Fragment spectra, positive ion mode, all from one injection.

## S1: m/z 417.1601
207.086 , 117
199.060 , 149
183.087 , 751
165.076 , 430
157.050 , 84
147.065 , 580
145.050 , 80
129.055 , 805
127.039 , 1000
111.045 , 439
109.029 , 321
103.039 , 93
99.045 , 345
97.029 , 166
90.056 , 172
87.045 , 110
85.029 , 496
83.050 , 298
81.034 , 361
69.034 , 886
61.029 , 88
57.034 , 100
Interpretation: Ion C15H29O13+, likely [M+H]+ of C15H28O13; structure open. (p = 0.97). tR 0.3 min.
Assigned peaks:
  57.034 C3H5O+
  61.029 C2H5O2+
  69.034 C4H5O+
  81.034 C5H5O+
  83.050 C5H7O+
  85.029 C4H5O2+
  87.045 C4H7O2+
  97.029 C5H5O2+
  99.045 C5H7O2+
  103.039 C4H7O3+
  109.029 C6H5O2+
  111.045 C6H7O2+
  127.039 C6H7O3+
  129.055 C6H9O3+
  145.050 C6H9O4+
  147.065 C6H11O4+
  157.050 C7H9O4+
  165.076 C6H13O5+
  183.087 C6H15O6+
  199.060 C9H11O5+
  207.086 C8H15O6+

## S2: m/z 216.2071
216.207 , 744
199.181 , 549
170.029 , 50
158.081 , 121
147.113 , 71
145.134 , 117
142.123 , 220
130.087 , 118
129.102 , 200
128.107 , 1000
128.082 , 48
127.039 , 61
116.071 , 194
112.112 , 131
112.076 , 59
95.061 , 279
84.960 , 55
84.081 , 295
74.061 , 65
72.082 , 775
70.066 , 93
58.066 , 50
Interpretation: Ion C11H26N3O+, likely [M+H]+ of C11H25N3O; structure open. Class: Carboximidic acids and derivatives. (p = 0.97). tR 0.3 min.
Assigned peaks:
  58.066 C3H8N+
  70.066 C4H8N+
  72.082 C4H10N+
  74.061 C3H8NO+
  84.081 C5H10N+
  95.061 C5H7N2+
  112.076 C6H10NO+
  112.112 C7H14N+
  128.107 C7H14NO+ loss of C4H12N2
  129.102 C6H13N2O+ loss of C5H13N
  142.123 C8H16NO+ loss of C3H10N2
  145.134 C7H17N2O+ loss of C4H9N
  199.181 C11H23N2O+ loss of NH3
  216.207 C11H26N3O+ (precursor)

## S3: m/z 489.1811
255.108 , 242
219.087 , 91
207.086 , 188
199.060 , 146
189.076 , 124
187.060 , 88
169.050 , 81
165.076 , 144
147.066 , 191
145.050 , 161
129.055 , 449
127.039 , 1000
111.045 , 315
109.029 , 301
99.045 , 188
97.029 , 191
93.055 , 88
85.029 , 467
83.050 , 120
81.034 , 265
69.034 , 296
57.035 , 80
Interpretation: The ion is C18H33O15+. (p = 1.00). tR 0.4 min.
Assigned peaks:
  57.035 C3H5O+
  69.034 C4H5O+
  81.034 C5H5O+
  83.050 C5H7O+
  85.029 C4H5O2+
  93.055 C3H9O3+
  97.029 C5H5O2+
  99.045 C5H7O2+
  109.029 C6H5O2+
  111.045 C6H7O2+
  127.039 C6H7O3+
  129.055 C6H9O3+
  145.050 C6H9O4+
  147.066 C6H11O4+
  165.076 C6H13O5+
  169.050 C8H9O4+
  187.060 C8H11O5+
  189.076 C8H13O5+
  199.060 C9H11O5+
  207.086 C8H15O6+
  219.087 C9H15O6+
  255.108 C9H19O8+

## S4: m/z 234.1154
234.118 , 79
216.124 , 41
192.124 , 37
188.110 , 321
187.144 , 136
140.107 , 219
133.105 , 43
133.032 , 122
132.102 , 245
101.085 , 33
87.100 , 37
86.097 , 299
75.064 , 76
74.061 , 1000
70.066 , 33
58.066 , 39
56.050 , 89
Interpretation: Tentative composition C10H20NO3S+. Class: Carboxylic acids and derivatives. (p = 0.61). tR 0.6 min.
Assigned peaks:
  56.050 C3H6N+
  74.061 C3H8NO+
  86.097 C5H12N+
  132.102 C6H14NO2+
  133.032 C5H9O2S+
  140.107 C8H14NO+ loss of C2H6O2S
  188.110 C9H18NOS+ loss of CH2O2
  234.118 C10H20NO3S+ (precursor)

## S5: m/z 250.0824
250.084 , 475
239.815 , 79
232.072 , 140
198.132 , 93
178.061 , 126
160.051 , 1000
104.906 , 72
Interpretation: Ion C11H12N3O4+, likely [M+H]+ of C11H11N3O4; structure open. (p = 0.92). tR 0.8 min.
Assigned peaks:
  160.051 C8H6N3O+ loss of C3H6O3
  178.061 C8H8N3O2+ loss of C3H4O2
  232.072 C11H10N3O3+ loss of H2O
  250.084 C11H12N3O4+ (precursor)

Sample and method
Sample origin: Rattus norvegicus
MS platform: Q Exactive
Time: time point 4
Treatment: prebiotic diet (GOS and polydextrose)
Extract: methanol-water methanol-water (1:1)
Sleep: ad libitum
Strain: Sprague Dawley
Material: feces
Method: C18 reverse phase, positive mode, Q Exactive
Latitude and longitude as deposited: 42.06 N, 87.67 W
Title: ONR Primary - Stool and Plasma
